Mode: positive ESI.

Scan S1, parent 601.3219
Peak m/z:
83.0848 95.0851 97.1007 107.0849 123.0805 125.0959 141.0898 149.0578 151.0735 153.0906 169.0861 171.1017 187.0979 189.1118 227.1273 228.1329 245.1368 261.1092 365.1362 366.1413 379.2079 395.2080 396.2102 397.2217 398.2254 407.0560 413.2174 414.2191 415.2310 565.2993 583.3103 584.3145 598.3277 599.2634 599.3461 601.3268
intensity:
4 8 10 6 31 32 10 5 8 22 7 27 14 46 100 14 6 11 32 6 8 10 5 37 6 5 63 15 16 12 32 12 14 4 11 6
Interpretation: C30H49O12+; most likely C30H48O12 as [M+H]+. No structure assigned. Eluted at 342 s.
Annotated peaks: 83.0848: C6H11+ | 95.0851: C7H11+ | 97.1007: C7H13+ | 107.0849: C8H11+ | 123.0805: C8H11O+ | 125.0959: C8H13O+ | 141.0898: C8H13O2+ | 153.0906: C9H13O2+ | 169.0861: C9H13O3+ | 171.1017: C9H15O3+ | 187.0979: C9H15O4+ | 189.1118: C9H17O4+ | 227.1273: C12H19O4+ | 245.1368: C12H21O5+ | 379.2079: C21H31O6+ | 395.2080: C21H31O7+ | 397.2217: C21H33O7+ | 413.2174: C21H33O8+ | 415.2310: C21H35O8+ | 565.2993: C30H45O10+ | 583.3103: C30H47O11+ | 601.3268: precursor

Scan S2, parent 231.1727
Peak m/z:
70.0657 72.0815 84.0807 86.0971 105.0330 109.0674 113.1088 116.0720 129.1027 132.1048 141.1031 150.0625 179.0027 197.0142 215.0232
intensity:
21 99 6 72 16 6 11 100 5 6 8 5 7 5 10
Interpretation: C11H23N2O3+; most likely C11H22N2O3 as [M+H]+. No structure assigned. Eluted at 75 s.
Annotated peaks: 70.0657: C4H8N+ | 72.0815: C4H10N+ | 84.0807: C5H10N+ | 86.0971: C5H12N+ | 105.0330: C7H5O+ | 113.1088: C6H13N2+ | 116.0720: C5H10NO2+ | 129.1027: C6H13N2O+ | 141.1031: C7H13N2O+

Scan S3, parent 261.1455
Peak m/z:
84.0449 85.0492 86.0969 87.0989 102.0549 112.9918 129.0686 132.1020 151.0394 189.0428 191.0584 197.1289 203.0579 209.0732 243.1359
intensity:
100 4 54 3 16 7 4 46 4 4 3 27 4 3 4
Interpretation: C11H21N2O5+; most likely C11H20N2O5 as [M+H]+. No structure assigned. Likely class: Carboxylic acids and derivatives. Eluted at 42 s.
Structure candidates for C11H20N2O5 [M+H]+, most likely first: Glu-Leu, CC(C)CC(NC(=O)C(N)CCC(=O)O)C(=O)O: 0.50 | glutamylisoleucine, CCC(C)C(NC(=O)C(N)CCC(=O)O)C(=O)O: 0.04 | none of these: 0.46
Annotated peaks: 84.0449: C4H6NO+ | 86.0969: C5H12N+ | 102.0549: C4H8NO2+ | 132.1020: C6H14NO2+ | 197.1289: C10H17N2O2+

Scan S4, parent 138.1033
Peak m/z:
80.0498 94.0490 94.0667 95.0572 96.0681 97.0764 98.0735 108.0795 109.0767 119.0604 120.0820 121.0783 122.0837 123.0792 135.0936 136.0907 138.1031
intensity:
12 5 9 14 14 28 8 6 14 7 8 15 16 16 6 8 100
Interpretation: Ion formula C7H12N3+; adduct and structure open. Eluted at 732 s.
Annotated peaks: 80.0498: C5H6N+ | 94.0667: C6H8N+ | 97.0764: C5H9N2+ | 109.0767: C6H9N2+ | 138.1031: precursor

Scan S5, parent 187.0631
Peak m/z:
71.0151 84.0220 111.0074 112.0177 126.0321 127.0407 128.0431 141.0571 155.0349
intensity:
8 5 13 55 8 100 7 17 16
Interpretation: C8H11O5+; most likely C8H10O5 as [M+H]+. No structure assigned. Eluted at 112 s.
Structure candidates for C8H10O5 [M+H]+, most likely first: COC1=CC(=O)C(OC)(OC)C1=O (in silico): 0.07 | methyl 3,4-dimethoxyfuran-2-carboxylate, COC(=O)c1occ(OC)c1OC: 0.06 | Kjellmanianone, COC(=O)C1(O)CC(OC)=CC1=O: 0.05 | COC1=CC(=O)C(O)C(OC)C1=O (in silico): 0.03 | none of these: 0.79
Annotated peaks: 111.0074: C5H3O3+ | 127.0407: C6H7O3+ | 155.0349: C7H7O4+

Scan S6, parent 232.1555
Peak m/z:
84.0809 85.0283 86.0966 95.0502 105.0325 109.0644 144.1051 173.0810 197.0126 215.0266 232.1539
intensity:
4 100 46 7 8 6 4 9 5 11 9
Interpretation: Ion formula C11H22NO4+; adduct and structure open. Eluted at 44 s.
Annotated peaks: 84.0809: C5H10N+ | 85.0283: C4H5O2+ | 86.0966: C5H12N+ | 95.0502: C6H7O+ | 105.0325: C7H5O+ | 109.0644: C7H9O+ | 173.0810: C8H13O4+ | 232.1539: precursor

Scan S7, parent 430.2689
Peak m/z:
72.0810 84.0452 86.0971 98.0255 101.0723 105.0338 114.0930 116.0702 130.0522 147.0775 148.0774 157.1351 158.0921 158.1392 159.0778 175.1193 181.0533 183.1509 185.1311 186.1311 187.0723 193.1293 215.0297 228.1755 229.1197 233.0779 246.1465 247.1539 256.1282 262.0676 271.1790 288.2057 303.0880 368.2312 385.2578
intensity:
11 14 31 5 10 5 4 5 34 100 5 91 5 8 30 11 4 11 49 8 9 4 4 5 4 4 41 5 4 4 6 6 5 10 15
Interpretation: C19H36N5O6+; most likely C19H35N5O6 as [M+H]+. No structure assigned. Eluted at 72 s.
Structure candidates for C19H35N5O6 [M+H]+, most likely first: CCC(C)C(NC(=O)C(C)N)C(=O)NC(C(=O)NC(CCC(N)=O)C(=O)O)C(C)C (in silico): 0.06 | CC(C)CC(NC(=O)C(C)N)C(=O)NC(C(=O)NC(CCC(N)=O)C(=O)O)C(C)C (in silico): 0.04 | none of these: 0.90
Annotated peaks: 72.0810: C4H10N+ | 84.0452: C4H6NO+ | 86.0971: C5H12N+ | 98.0255: C4H4NO2+ | 101.0723: C4H9N2O+ | 105.0338: C7H5O+ | 114.0930: C6H12NO+ | 116.0702: C5H10NO2+ | 147.0775: C5H11N2O3+ | 148.0774: C9H10NO+ | 157.1351: C8H17N2O+ | 158.0921: C6H12N3O2+ | 159.0778: C6H11N2O3+ | 175.1193: C6H15N4O2+ | 183.1509: C10H19N2O+ | 185.1311: C14H17+ | 187.0723: C7H11N2O4+ | 228.1755: C16H22N+ | 229.1197: C10H17N2O4+ | 233.0779: C8H13N2O6+ | 246.1465: C10H20N3O4+ | 247.1539: C12H23O5+ | 368.2312: C17H30N5O4+

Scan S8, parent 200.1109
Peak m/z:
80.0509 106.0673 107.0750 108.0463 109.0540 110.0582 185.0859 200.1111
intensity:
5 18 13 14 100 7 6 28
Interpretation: C10H18NOS+ fits the precursor and fragments; [M+H]+ of C10H17NOS. Structure not assigned. Eluted at 306 s.
Annotated peaks: 80.0509: C5H6N+ | 106.0673: C4H12NS+ | 200.1111: precursor

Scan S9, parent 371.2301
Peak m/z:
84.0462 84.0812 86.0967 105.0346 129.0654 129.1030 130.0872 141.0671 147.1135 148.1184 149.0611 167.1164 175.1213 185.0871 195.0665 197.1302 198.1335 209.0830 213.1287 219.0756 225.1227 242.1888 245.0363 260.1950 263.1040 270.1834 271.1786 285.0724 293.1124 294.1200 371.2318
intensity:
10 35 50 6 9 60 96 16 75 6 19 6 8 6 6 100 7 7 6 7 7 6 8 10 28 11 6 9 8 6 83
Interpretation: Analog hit: PyroGlu-Pro-Lys | NCCCCC(NC(=O)C1CCCN1C(=O)C1CCC(=O)N1)C(=O)O | [M+H]+ | delta +16.0313 | +CH4. That gives C17H30N4O5 ([M+H]+). Treat the relationship as a lead only. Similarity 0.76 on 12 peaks. Eluted at 50 s.
Annotated peaks: 84.0462: C4H6NO+ | 84.0812: C5H10N+ | 86.0967: C5H12N+ | 129.1030: C6H13N2O+ | 130.0872: C6H12NO2+ | 147.1135: C6H15N2O2+ | 167.1164: C9H15N2O+ | 197.1302: C10H17N2O2+ | 213.1287: C15H17O+ | 225.1227: C11H17N2O3+ | 242.1888: C12H24N3O2+ | 260.1950: C12H26N3O3+ | 371.2318: precursor

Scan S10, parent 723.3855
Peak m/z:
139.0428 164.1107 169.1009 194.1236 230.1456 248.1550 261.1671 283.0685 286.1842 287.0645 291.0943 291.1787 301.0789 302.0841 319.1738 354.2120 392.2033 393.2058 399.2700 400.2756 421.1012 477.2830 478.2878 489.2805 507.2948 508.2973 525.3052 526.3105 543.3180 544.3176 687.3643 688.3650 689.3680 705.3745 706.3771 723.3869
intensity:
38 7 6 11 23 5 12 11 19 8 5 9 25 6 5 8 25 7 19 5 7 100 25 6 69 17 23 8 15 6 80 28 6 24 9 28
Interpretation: Formula C44H51FN2O6 ([M+H]+), rings plus double bonds: 20. No structure assigned. Eluted at 173 s.
Annotated peaks: 421.1012: C26H14FN2O3+ | 543.3180: C38H40FN2+ | 687.3643: C44H48FN2O4+ | 705.3745: C44H50FN2O5+ | 723.3869: precursor

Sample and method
Sample origin: Homo sapiens
MS platform: maXis
Preparation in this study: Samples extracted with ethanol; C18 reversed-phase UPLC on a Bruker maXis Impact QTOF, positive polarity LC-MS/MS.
Material: oral cavity swab
Method: C18 RP-UPLC maXis Impact positive mode
Clinical group: healthy late preterm infant
